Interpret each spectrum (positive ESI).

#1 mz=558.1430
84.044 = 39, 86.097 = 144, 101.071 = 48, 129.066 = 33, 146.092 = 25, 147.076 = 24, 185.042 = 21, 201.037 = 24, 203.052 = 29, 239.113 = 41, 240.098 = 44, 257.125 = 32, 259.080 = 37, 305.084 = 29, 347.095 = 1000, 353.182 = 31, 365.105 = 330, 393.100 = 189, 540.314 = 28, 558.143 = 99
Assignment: Ion C21H29NNaO15+, likely [M+Na]+ of C21H29NO15; structure open. Eluted at 110 s.
Peaks: 86.097 C5H12N+; 239.113 C9H19O7+; 240.098 C13H15NNaO2+; 393.100 C13H22NaO12+ (C8H7NO3 lost); 558.143 precursor

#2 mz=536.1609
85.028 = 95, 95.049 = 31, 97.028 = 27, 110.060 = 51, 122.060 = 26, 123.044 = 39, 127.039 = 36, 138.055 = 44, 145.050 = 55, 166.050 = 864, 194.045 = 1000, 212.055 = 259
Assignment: Composition C21H30NO15+; not identified further. Eluted at 108 s.
Peaks: 85.028 C4H5O2+; 110.060 C6H8NO+; 138.055 C7H8NO2+; 145.050 C6H9O4+; 166.050 C8H8NO3+; 194.045 C9H8NO4+; 212.055 C9H10NO5+

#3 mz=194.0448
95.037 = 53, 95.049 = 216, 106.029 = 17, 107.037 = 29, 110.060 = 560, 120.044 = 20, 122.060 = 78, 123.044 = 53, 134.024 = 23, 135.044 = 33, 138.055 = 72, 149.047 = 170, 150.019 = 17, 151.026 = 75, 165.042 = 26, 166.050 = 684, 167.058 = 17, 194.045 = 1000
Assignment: Level 3: related to the [M+H]+ ion of Coixol, COc1ccc2[nH]c(=O)oc2c1, with +CO (+27.9949 Da). Ion C9H8NO4+, neutral C9H7NO4. The link is tentative. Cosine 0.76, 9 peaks. Possibly an in-source product of scan 2. Eluted at 109 s.
Peaks: 95.049 C6H7O+ (C3HNO3 lost); 106.029 C6H4NO+ (C3H4O3 lost); 110.060 C6H8NO+ (C3O3 lost); 122.060 C7H8NO+ (C2O3 lost); 123.044 C7H7O2+ (C2HNO2 lost); 134.024 C7H4NO2+ (C2H4O2 lost); 138.055 C7H8NO2+ (C2O2 lost); 151.026 C7H5NO3+•; 166.050 C8H8NO3+ (CO lost); 194.045 precursor

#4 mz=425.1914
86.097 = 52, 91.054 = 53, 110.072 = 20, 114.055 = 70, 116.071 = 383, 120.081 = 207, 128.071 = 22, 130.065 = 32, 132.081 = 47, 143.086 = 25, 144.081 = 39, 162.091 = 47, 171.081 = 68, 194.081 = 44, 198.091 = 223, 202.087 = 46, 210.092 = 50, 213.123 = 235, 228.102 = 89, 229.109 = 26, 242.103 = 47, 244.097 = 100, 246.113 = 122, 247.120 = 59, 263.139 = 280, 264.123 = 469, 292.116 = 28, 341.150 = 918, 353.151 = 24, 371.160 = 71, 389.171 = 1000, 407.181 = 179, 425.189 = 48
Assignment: Ion C20H29N2O8+, likely [M+H]+ of C20H28N2O8; structure open. Likely class: Carboxylic acids and derivatives. Eluted at 114 s.
Peaks: 86.097 C5H12N+; 91.054 C7H7+; 114.055 C5H8NO2+; 116.071 C5H10NO2+; 120.081 C8H10N+; 132.081 C9H10N+; 162.091 C10H12NO+; 171.081 C12H11O+; 194.081 C10H12NO3+; 198.091 C13H12NO+; 202.087 C12H12NO2+; 210.092 C14H12NO+; 213.123 C10H17N2O3+; 228.102 C14H14NO2+ (C6H15NO6 lost); 242.103 C11H16NO5+ (C9H13NO3 lost); 244.097 C14H14NO3+ (C6H15NO5 lost); 246.113 C14H16NO3+ (C6H13NO5 lost); 263.139 C14H19N2O3+ (C6H10O5 lost); 264.123 C14H18NO4+ (C6H11NO4 lost); 341.150 C19H21N2O4+ (CH8O4 lost); 371.160 C20H23N2O5+ (3 H2O lost); 389.171 C20H25N2O6+ (2 H2O lost); 407.181 C20H27N2O7+ (H2O lost); 425.189 precursor
Structure candidates for C20H28N2O8 [M+H]+, most likely first: 13% O=C(CNC(Cc1ccccc1)C(=O)N1CCCC1C(=O)O)C(O)C(O)C(O)CO (in silico); 4% O=C(O)C1CCCN1C(=O)C(Cc1ccccc1)NCC1(O)OC(CO)C(O)C1O (in silico); 83% none of these

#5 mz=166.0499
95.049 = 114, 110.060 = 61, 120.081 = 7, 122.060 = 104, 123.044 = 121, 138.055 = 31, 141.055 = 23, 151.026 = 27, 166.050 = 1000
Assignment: C8H7NO3, [M+H]+: Coixol or an isomer (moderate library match). COc1ccc2[nH]c(=O)oc2c1. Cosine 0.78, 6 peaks. Eluted at 118 s.
Peaks: 95.049 C6H7O+ (C2HNO2 lost); 110.060 C6H8NO+ (C2O2 lost); 122.060 C7H8NO+ (CO2 lost); 123.044 C7H7O2+ (HNCO lost); 138.055 C7H8NO2+ (CO lost); 151.026 C7H5NO3+•; 166.050 precursor

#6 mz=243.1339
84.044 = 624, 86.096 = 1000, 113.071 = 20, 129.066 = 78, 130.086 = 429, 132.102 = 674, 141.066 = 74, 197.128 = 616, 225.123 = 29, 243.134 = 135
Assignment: Composition C11H19N2O4+; not identified further. Eluted at 117 s.
Peaks: 84.044 C4H6NO+ (C7H13NO3 lost); 86.096 C5H12N+ (C6H7NO4 lost); 129.066 C5H9N2O2+ (C6H10O2 lost); 130.086 C6H12NO2+ (C5H7NO2 lost); 132.102 C6H14NO2+ (C5H5NO2 lost); 141.066 C6H9N2O2+ (C5H10O2 lost); 197.128 C10H17N2O2+ (CH2O2 lost); 243.134 precursor

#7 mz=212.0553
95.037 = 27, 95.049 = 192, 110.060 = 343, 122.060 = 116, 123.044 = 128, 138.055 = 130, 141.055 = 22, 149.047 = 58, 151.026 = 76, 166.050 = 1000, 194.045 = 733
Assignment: Composition C9H10NO5+; not identified further. Likely class: Benzoxazines. Eluted at 118 s.
Peaks: 95.049 C6H7O+ (C3H3NO4 lost); 110.060 C6H8NO+ (C3H2O4 lost); 122.060 C7H8NO+ (C2H2O4 lost); 123.044 C7H7O2+ (C2H3NO3 lost); 138.055 C7H8NO2+ (C2H2O3 lost); 166.050 C8H8NO3+ (CH2O2 lost); 194.045 C9H8NO4+ (H2O lost)

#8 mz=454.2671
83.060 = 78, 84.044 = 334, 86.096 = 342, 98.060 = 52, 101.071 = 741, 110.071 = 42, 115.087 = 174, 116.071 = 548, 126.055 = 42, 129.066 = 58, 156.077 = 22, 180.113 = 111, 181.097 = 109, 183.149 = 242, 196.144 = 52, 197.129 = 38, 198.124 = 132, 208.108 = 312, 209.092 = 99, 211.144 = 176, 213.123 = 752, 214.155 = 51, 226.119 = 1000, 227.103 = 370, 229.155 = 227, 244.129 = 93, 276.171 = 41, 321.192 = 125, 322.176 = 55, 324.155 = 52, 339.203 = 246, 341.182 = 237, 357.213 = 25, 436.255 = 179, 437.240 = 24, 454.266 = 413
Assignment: Ion C21H36N5O6+, likely [M+H]+ of C21H35N5O6; structure open. Eluted at 110 s.
Peaks: 83.060 C4H7N2+; 84.044 C4H6NO+; 86.096 C5H12N+; 98.060 C5H8NO+; 101.071 C4H9N2O+; 110.071 C5H8N3+; 115.087 C5H11N2O+; 116.071 C5H10NO2+; 126.055 C6H8NO2+; 129.066 C5H9N2O2+; 180.113 C9H14N3O+; 181.097 C9H13N2O2+; 183.149 C10H19N2O+; 196.144 C10H18N3O+; 198.124 C9H16N3O2+; 208.108 C10H14N3O2+; 209.092 C10H13N2O3+; 211.144 C11H19N2O2+; 213.123 C10H17N2O3+; 214.155 C10H20N3O2+; 226.119 C10H16N3O3+; 227.103 C10H15N2O4+; 229.155 C11H21N2O3+; 244.129 C10H18N3O4+; 276.171 C15H22N3O2+ (C6H14N2O4 lost); 321.192 C16H25N4O3+ (C5H11NO3 lost); 322.176 C16H24N3O4+ (C5H12N2O2 lost); 324.155 C15H22N3O5+ (C6H14N2O lost); 339.203 C16H27N4O4+ (C5H9NO2 lost); 341.182 C15H25N4O5+ (C6H11NO lost); 436.255 C21H34N5O5+ (H2O lost); 454.266 precursor

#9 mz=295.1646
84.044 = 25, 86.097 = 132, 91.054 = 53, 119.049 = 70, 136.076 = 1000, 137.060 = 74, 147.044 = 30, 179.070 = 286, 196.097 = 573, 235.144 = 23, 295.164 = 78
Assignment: Ion C15H23N2O4+, likely [M+H]+ of C15H22N2O4; structure open. Eluted at 115 s.
Peaks: 86.097 C5H12N+; 91.054 C7H7+; 119.049 C8H7O+ (C7H16N2O3 lost); 136.076 C8H10NO+ (C7H13NO3 lost); 137.060 C8H9O2+ (C7H14N2O2 lost); 179.070 C10H11O3+ (C5H12N2O lost); 196.097 C10H14NO3+ (C5H9NO lost); 295.164 precursor
Structure candidates for C15H22N2O4 [M+H]+, most likely first: 18% COC(=O)C(Cc1ccc(O)cc1)NC(=O)C(N)C(C)C; 82% none of these

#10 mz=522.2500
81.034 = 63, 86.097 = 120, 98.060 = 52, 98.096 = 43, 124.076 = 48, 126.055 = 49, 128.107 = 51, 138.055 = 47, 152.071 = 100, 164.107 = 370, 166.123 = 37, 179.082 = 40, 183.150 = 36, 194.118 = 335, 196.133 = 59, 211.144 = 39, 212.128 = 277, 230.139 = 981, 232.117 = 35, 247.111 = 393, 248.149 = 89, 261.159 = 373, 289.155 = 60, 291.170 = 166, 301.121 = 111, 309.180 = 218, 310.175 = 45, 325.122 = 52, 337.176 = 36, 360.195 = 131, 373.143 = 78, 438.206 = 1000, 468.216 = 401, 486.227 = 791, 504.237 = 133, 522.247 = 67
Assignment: Ion C22H40N3O9S+, likely [M+H]+ of C22H39N3O9S; structure open. Eluted at 117 s.
Peaks: 81.034 C5H5O+; 86.097 C5H12N+; 98.060 C5H8NO+; 98.096 C6H12N+; 124.076 C7H10NO+; 126.055 C6H8NO2+; 128.107 C7H14NO+; 138.055 C7H8NO2+; 152.071 C8H10NO2+; 164.107 C10H14NO+; 194.118 C11H16NO2+; 196.133 C11H18NO2+; 212.128 C11H18NO3+; 230.139 C11H20NO4+; 248.149 C11H22NO5+; 261.159 C15H21N2O2+; 291.170 C16H23N2O3+; 301.121 C13H21N2O4S+; 309.180 C16H25N2O4+; 310.175 C15H24N3O4+; 325.122 C11H21N2O9+ (C11H19NS lost); 360.195 C16H30N3O4S+ (C6H10O5 lost); 373.143 C16H25N2O6S+ (C6H15NO3 lost); 438.206 C21H32N3O5S+ (CH8O4 lost); 468.216 C22H34N3O6S+ (3 H2O lost); 486.227 C22H36N3O7S+ (2 H2O lost); 504.237 C22H38N3O8S+ (H2O lost); 522.247 precursor
Structure candidates for C22H39N3O9S [M+H]+, most likely first: 13% CSCCC(NC(=O)C1CCCN1C(=O)C(CC(C)C)NCC(=O)C(O)C(O)C(O)CO)C(=O)O (in silico); 3% CCC(C)C(NCC(=O)C(O)C(O)C(O)CO)C(=O)N1CCCC1C(=O)NC(CCSC)C(=O)O (in silico); 84% none of these

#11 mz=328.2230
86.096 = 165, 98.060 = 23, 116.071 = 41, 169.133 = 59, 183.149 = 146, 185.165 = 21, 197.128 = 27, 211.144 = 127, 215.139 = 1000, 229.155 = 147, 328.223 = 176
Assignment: Ion C16H30N3O4+, likely [M+H]+ of C16H29N3O4; structure open. Eluted at 113 s.
Peaks: 86.096 C5H12N+; 116.071 C5H10NO2+; 169.133 C9H17N2O+ (C7H13NO3 lost); 183.149 C10H19N2O+ (C6H11NO3 lost); 211.144 C11H19N2O2+ (C5H11NO2 lost); 215.139 C10H19N2O3+ (C6H11NO lost); 229.155 C11H21N2O3+ (C5H9NO lost); 328.223 precursor
Structure candidates for C16H29N3O4 [M+H]+, most likely first: 45% Ile-Pro-Val, CCC(C)C(N)C(=O)N1CCCC1C(=O)NC(C(=O)O)C(C)C; 7% Leu-Pro-Val, CC(C)CC(N)C(=O)N1CCCC1C(=O)NC(C(=O)O)C(C)C; 48% none of these

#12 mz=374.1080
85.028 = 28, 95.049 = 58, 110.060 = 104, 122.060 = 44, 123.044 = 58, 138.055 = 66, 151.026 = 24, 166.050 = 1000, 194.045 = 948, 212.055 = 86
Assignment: Tentative: DIMBOA + O-Hex (C15H19NO10, [M+H]+), COc1ccc2c(c1)OC(OC1OC(CO)C(O)C(O)C1O)C(=O)N2O, or a close isomer. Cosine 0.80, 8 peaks. Eluted at 119 s.
Peaks: 85.028 C4H5O2+; 95.049 C6H7O+; 110.060 C6H8NO+; 122.060 C7H8NO+; 138.055 C7H8NO2+; 166.050 C8H8NO3+; 194.045 C9H8NO4+ (C6H12O6 lost); 212.055 C9H10NO5+ (C6H10O5 lost)

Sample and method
Species: Zea mays, Bacillus subtilis
MS platform: Q-Exactive
Preparation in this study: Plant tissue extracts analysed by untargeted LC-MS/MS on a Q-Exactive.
Material: seed
Time: time point T2
Project: Corn Time Laps II
